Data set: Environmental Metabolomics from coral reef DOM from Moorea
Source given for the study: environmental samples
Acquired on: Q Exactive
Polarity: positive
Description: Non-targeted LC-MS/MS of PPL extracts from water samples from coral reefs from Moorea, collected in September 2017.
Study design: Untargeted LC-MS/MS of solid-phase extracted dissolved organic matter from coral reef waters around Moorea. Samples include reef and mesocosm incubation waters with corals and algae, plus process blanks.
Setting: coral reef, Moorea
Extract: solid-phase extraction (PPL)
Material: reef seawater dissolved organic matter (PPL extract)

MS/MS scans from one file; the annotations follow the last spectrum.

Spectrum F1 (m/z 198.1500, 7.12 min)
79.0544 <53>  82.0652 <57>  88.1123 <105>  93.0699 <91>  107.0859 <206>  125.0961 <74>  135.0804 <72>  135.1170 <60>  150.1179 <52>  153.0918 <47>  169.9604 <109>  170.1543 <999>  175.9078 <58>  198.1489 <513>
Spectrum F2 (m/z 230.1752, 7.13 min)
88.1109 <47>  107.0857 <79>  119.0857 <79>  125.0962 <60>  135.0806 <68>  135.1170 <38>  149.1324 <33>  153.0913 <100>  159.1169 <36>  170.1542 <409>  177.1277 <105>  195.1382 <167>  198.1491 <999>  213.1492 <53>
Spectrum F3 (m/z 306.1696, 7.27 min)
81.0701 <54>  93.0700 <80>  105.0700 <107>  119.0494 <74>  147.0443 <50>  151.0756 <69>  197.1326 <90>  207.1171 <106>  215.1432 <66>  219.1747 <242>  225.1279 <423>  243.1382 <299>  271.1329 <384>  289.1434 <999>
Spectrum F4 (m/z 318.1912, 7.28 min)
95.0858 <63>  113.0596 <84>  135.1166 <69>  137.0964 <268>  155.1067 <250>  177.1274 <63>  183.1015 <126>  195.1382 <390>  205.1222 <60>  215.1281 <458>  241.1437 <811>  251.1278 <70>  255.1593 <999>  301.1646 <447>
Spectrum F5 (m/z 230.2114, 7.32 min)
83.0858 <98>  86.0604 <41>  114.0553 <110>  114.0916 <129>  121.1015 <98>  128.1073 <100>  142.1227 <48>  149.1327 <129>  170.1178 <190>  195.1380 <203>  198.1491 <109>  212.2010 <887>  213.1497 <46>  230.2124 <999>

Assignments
F1 (198.1500): Ion formula C11H20NO2+; adduct and structure open. May be an in-source fragment.
Annotated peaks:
198.1489 C11H20NO2+ precursor
170.1543 C10H20NO+ (loss of CO)
153.0918 C9H13O2+ (loss of C2H7N)
135.1170 C10H15+ (loss of CH5NO2)
135.0804 C9H11O+ (loss of C2H9NO)
125.0961 C8H13O+ (loss of C3H7NO)
107.0859 C8H11+ (loss of C3H9NO2)
93.0699 C7H9+
88.1123 C5H14N+
82.0652 C5H8N+
79.0544 C6H7+
F2 (230.1752): Ion formula C12H24NO3+; adduct and structure open.
Annotated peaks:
213.1492 C12H21O3+ (loss of NH3)
198.1491 C11H20NO2+ (loss of CH4O)
195.1382 C12H19O2+ (loss of H2O + NH3)
177.1277 C12H17O+ (loss of 2 H2O + NH3)
170.1542 C10H20NO+ (loss of C2H4O2)
153.0913 C9H13O2+ (loss of C3H11NO)
135.0806 C9H11O+ (loss of C3H13NO2)
125.0962 C8H13O+
119.0857 C9H11+
107.0857 C8H11+
F3 (306.1696): Likely formula C17H20O4 ([M+NH4]+, ion C17H24NO4+).
Annotated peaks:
289.1434 C17H21O4+ (loss of NH3)
271.1329 C17H19O3+ (loss of H2O + NH3)
243.1382 C16H19O2+ (loss of CH5NO2)
225.1279 C16H17O+ (loss of CH7NO3)
219.1747 C15H23O+ (loss of C2HNO3)
215.1432 C15H19O+ (loss of C2H5NO3)
207.1171 C16H15+ (loss of CH9NO4)
197.1326 C15H17+
151.0756 C9H11O2+
147.0443 C9H7O2+
119.0494 C8H7O+
105.0700 C8H9+
93.0700 C7H9+
81.0701 C6H9+
F4 (318.1912): Likely formula C15H24O6 ([M+NH4]+, ion C15H28NO6+).
Annotated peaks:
301.1646 C15H25O6+ (loss of NH3)
255.1593 C14H23O4+ (loss of CH5NO2)
251.1278 C14H19O4+ (loss of CH9NO2)
241.1437 C13H21O4+ (loss of C2H7NO2)
215.1281 C11H19O4+
205.1222 C13H17O2+
195.1382 C12H19O2+
183.1015 C10H15O3+
177.1274 C12H17O+
155.1067 C9H15O2+
137.0964 C9H13O+
135.1166 C10H15+
113.0596 C6H9O2+
95.0858 C7H11+
F5 (230.2114): Likely formula C13H27NO2 ([M+H]+, ion C13H28NO2+). Likely class: Fatty Acyls.
Annotated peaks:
230.2124 C13H28NO2+ precursor
212.2010 C13H26NO+ (loss of H2O)
149.1327 C11H17+ (loss of C2H11NO2)
142.1227 C8H16NO+ (loss of C5H12O)
128.1073 C7H14NO+
121.1015 C9H13+
114.0916 C6H12NO+
86.0604 C4H8NO+
83.0858 C6H11+
Chance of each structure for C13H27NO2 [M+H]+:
11-hydroxy-N,N-dimethylundecanamide, CN(C)C(=O)CCCCCCCCCCO (0.50)
N-ethyl-11-hydroxyundecanamide, CCNC(=O)CCCCCCCCCCO (0.10)
something else (0.40)
